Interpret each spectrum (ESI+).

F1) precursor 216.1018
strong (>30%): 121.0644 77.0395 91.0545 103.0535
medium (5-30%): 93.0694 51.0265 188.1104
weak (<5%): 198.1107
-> Composition C13H14NO2+; not identified further. Retention 18.2 min.
Fragment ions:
  77.0395 C6H5+
  91.0545 C7H7+
  93.0694 C7H9+
  103.0535 C8H7+
  121.0644 C8H9O+

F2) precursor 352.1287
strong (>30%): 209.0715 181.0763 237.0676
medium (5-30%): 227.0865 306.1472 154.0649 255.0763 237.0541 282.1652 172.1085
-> No annotation. Retention 19.2 min.

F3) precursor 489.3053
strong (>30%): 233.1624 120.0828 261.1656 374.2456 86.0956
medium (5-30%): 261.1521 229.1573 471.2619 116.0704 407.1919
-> Ion C26H41N4O5+, likely [M+H]+ of C26H40N4O5; structure open. Retention 17.5 min.
Fragment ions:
  86.0956 C5H12N+
  116.0704 C5H10NO2+
  229.1573 C14H19N3+•
  261.1521 C19H19N+•
  261.1656 C20H21+
  374.2456 C21H32N3O3+

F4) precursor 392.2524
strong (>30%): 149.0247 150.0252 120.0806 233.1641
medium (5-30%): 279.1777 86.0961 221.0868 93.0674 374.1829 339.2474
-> Ion C19H35N3NaO4+, likely [M+Na]+ of C19H35N3O4; structure open. This ion alone may not settle the call. Retention 16.9 min.
Fragment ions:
  86.0961 C5H12N+
  120.0806 C8H10N+
  149.0247 C8H5O3+

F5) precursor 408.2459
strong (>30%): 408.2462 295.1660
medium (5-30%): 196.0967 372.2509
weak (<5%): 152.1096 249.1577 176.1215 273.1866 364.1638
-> Ion C19H35N3NaO5+, likely [M+Na]+ of C19H35N3O5; structure open. Retention 17.4 min.
Fragment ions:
  196.0967 C10H14NO3+
  249.1577 C12H22N2NaO2+
  273.1866 C18H25O2+
  372.2509 C18H34N3O5+
  408.2462 C19H35N3NaO5+ (precursor)

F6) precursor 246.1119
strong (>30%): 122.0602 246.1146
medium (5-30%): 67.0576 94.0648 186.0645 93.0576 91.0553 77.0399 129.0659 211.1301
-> Composition C14H16NO3+; not identified further. Retention 17.8 min.
Fragment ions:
  91.0553 C7H7+
  93.0576 C6H7N+•
  94.0648 C6H8N+
  122.0602 C7H8NO+
  246.1146 C14H16NO3+ (precursor)

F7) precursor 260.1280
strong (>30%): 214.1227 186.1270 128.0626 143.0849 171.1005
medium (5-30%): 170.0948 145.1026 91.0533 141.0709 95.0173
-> Composition C15H18NO3+; not identified further. Retention 18.6 min.
Fragment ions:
  91.0533 C7H7+
  128.0626 C10H8+•
  141.0709 C11H9+
  143.0849 C11H11+
  186.1270 C13H16N+
  214.1227 C14H16NO+

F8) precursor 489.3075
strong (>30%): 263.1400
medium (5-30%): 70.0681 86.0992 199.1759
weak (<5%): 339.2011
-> Ion C26H41N4O5+, likely [M+H]+ of C26H40N4O5; structure open. Retention 18.4 min.
Fragment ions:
  263.1400 C14H19N2O3+
  339.2011 C16H27N4O4+
Ranked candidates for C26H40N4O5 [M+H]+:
  CCC(C)C(NC(=O)C(N)CC(C)C)C(=O)N1CCCC1C(=O)NC(Cc1ccccc1)C(=O)O (in silico) (7%)
  CC(C)CC(N)C(=O)NC(CC(C)C)C(=O)N1CCCC1C(=O)NC(Cc1ccccc1)C(=O)O (in silico) (5%)
  CCC(C)C(N)C(=O)NC(C(=O)N1CCCC1C(=O)NC(Cc1ccccc1)C(=O)O)C(C)CC (in silico) (4%)
  CCC(C)C(N)C(=O)NC(CC(C)C)C(=O)N1CCCC1C(=O)NC(Cc1ccccc1)C(=O)O (in silico) (3%)
  something else (81%)

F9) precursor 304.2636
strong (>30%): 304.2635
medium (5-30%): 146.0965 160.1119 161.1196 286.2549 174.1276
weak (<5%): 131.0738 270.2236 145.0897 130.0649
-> Ion C20H34NO+, likely [M+H]+ of C20H33NO; structure open. Retention 16.8 min.
Fragment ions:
  130.0649 C9H8N+
  131.0738 C9H9N+•
  145.0897 C10H11N+•
  146.0965 C10H12N+
  160.1119 C11H14N+
  161.1196 C11H15N+•
  174.1276 C12H16N+
  270.2236 C19H28N+
  286.2549 C20H32N+
  304.2635 C20H34NO+ (precursor)

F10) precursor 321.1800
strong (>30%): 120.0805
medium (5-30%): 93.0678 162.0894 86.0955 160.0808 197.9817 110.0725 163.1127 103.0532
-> Ion C17H25N2O4+, likely [M+H]+ of C17H24N2O4; structure open. Retention 18.3 min.
Fragment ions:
  86.0955 C5H12N+
  120.0805 C8H10N+
  163.1127 C11H15O+
Ranked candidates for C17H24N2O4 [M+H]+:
  CC(=O)NC(Cc1ccccc1)C(=O)NC(CC(C)C)C(=O)O (49%)
  CC(=O)NC(CC(C)C)C(=O)NC(Cc1ccccc1)C(=O)O (7%)
  something else (44%)

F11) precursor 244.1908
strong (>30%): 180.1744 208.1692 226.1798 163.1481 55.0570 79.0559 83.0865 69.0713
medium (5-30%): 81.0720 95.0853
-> Ion C13H26NO3+, likely [M+H]+ of C13H25NO3; structure open. Retention 19.5 min.
Fragment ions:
  83.0865 C6H11+
  95.0853 C7H11+
  163.1481 C12H19+
  180.1744 C12H22N+
  208.1692 C13H22NO+
  226.1798 C13H24NO2+
Ranked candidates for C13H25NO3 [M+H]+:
  13-amino-13-oxotridecanoic acid, NC(=O)CCCCCCCCCCCC(=O)O (in silico) (21%)
  something else (79%)

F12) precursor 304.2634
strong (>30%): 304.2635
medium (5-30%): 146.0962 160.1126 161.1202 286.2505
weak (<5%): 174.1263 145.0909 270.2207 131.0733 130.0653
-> Ion C20H34NO+, likely [M+H]+ of C20H33NO; structure open. Retention 16.8 min.
Fragment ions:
  130.0653 C9H8N+
  131.0733 C9H9N+•
  146.0962 C10H12N+
  160.1126 C11H14N+
  161.1202 C11H15N+•
  270.2207 C19H28N+
  304.2635 C20H34NO+ (precursor)

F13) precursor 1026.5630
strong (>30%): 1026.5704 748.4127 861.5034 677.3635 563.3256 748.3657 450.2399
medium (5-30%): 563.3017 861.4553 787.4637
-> Unassigned. Retention 18.3 min.

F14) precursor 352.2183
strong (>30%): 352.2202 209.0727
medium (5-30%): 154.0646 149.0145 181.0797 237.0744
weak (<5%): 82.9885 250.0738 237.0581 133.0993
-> No annotation. Retention 19.1 min.

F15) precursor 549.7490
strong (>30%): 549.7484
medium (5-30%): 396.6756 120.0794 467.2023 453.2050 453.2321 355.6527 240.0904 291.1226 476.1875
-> Unassigned. Retention 19.1 min.

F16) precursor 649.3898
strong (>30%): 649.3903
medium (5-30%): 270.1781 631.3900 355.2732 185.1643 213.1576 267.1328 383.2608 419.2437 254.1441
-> No annotation. Retention 16.9 min.

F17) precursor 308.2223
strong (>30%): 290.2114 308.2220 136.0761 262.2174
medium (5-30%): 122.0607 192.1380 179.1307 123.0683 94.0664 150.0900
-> Ion C18H30NO3+, likely [M+H]+ of C18H29NO3; structure open. Retention 17.5 min.
Fragment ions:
  94.0664 C6H8N+
  122.0607 C7H8NO+
  123.0683 C7H9NO+•
  136.0761 C8H10NO+
  179.1307 C11H17NO+•
  192.1380 C12H18NO+
  262.2174 C17H28NO+
  290.2114 C18H28NO2+
  308.2220 C18H30NO3+ (precursor)

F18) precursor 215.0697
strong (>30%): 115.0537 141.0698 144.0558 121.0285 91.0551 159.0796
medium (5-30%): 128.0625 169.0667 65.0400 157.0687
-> Ion C13H11O3+, likely [M+H]+ of C13H10O3; structure open. Retention 17.6 min.
Fragment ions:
  91.0551 C7H7+
  115.0537 C9H7+
  121.0285 C7H5O2+
  128.0625 C10H8+•
  141.0698 C11H9+
  159.0796 C11H11O+

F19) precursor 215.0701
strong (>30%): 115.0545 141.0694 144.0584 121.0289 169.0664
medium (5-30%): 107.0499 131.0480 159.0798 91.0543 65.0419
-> Ion C13H11O3+, likely [M+H]+ of C13H10O3; structure open. Retention 17.6 min.
Fragment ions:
  91.0543 C7H7+
  107.0499 C7H7O+
  115.0545 C9H7+
  121.0289 C7H5O2+
  141.0694 C11H9+
  159.0798 C11H11O+

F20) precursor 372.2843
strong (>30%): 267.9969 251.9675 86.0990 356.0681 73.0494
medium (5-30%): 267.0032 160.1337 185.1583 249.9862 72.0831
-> Unknown. Retention 17.6 min.

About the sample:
Source given for the study: vinegar
Mass spectrometer: Agilent 5977B,  TripleTOF5600
Sample: material: commercial vinegar
Data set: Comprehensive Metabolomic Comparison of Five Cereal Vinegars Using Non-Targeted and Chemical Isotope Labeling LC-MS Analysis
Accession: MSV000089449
